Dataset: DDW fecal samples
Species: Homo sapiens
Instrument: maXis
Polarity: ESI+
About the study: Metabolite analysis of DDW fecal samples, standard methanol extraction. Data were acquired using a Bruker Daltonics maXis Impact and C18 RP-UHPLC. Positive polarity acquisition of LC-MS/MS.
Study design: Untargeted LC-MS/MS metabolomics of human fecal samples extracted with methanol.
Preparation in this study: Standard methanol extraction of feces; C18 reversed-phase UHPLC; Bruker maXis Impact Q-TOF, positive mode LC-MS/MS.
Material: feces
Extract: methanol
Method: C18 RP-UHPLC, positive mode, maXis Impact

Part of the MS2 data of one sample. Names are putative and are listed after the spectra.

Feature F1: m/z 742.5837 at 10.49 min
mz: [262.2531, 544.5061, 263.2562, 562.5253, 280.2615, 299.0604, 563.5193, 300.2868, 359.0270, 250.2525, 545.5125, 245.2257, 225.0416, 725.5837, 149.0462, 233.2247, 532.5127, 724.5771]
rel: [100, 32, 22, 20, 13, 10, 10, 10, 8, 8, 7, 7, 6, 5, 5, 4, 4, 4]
label: ["C18H32N+", null, null, null, null, null, "C40H67O+ (loss of C2H13NO8)", null, null, "C17H32N+", "C33H69O5+ (loss of C9H11NO4)", "C18H29+", null, null, null, null, null, "C42H78NO8+ (loss of H2O)"]
Feature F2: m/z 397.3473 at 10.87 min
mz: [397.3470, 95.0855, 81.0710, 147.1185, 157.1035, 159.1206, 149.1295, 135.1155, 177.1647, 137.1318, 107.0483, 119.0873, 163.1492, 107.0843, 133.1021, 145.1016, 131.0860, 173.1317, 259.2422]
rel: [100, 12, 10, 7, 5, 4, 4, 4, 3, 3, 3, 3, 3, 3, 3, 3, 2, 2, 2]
label: ["C28H45O+ precursor", "C7H11+", "C6H9+", null, null, null, null, null, "C13H21+", "C10H17+", "C7H7O+", null, "C12H19+", null, "C10H13+", "C11H13+", "C10H11+", "C13H17+", "C19H31+ (loss of C9H14O)"]
Feature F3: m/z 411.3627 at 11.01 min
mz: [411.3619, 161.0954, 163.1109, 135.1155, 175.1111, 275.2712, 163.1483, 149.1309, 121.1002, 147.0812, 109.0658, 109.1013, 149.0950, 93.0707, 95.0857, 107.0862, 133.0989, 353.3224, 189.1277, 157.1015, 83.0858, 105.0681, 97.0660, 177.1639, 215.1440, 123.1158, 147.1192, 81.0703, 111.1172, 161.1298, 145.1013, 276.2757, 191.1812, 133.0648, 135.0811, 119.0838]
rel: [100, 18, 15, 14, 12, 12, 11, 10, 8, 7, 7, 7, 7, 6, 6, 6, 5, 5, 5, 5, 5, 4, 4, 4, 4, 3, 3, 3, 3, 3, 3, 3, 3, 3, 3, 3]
label: ["C29H47O+ precursor", "C11H13O+", "C11H15O+", null, "C12H15O+", null, "C12H19+", null, "C9H13+", "C10H11O+", "C7H9O+", "C8H13+", "C10H13O+", "C7H9+", "C7H11+", "C8H11+", null, "C26H41+ (loss of C3H6O)", "C13H17O+", "C12H13+", "C6H11+", null, null, "C13H21+", "C15H19O+ (loss of C14H28)", "C9H15+", null, "C6H9+", "C8H15+", null, "C11H13+", null, null, "C9H9O+", "C9H11O+", null]
Feature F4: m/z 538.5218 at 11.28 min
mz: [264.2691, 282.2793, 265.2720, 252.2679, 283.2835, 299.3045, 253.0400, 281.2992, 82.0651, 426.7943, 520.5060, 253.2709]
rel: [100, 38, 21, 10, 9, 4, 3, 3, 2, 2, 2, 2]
label: ["C18H34N+", "C18H36NO+", null, "C17H34N+", null, null, null, null, null, null, null, null]

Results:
F1 (742.5837): C42H80NO9+; most likely C42H79NO9 as [M+H]+. No structure assigned.
F2 (397.3473): The ion is C28H45O+.
Possible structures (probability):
- C=C1CCC(O)CC1=CC=C1CCCC2(C)C1CCC2C(C)CCC(=C)C(C)C as [M+H]+, p=0.21
- C=C1CC(=C)C(O)CC1=CC=C1CCCC2(C)C1CCC2C(C)CCCC(C)C as [M+H]+, p=0.04
- C=C1C(=CC=C2CCCC3(C)C2CCC3C(C)CCC(C)C(C)C)CC(O)CC1O as [M+H-H2O]+, p=0.04
- none of these, p=0.71
F3 (411.3627): The ion is C29H47O+.
Possible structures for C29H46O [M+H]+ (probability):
- Stigmasta-4,6-dien-3-one, CCC(CCC(C)C1CCC2C3C=CC4=CC(=O)CCC4(C)C3CCC12C)C(C)C, p=0.36
- Stigmasta-3,5-dien-7-one, CCC(CCC(C)C1CCC2C3C(=O)C=C4C=CCCC4(C)C3CCC12C)C(C)C, p=0.06
- none of these, p=0.58
F4 (538.5218): Level 3: Cer 18:1;O2/16:0 | C34H67NO3 | [M+H]+. Double-bond positions are not determined.
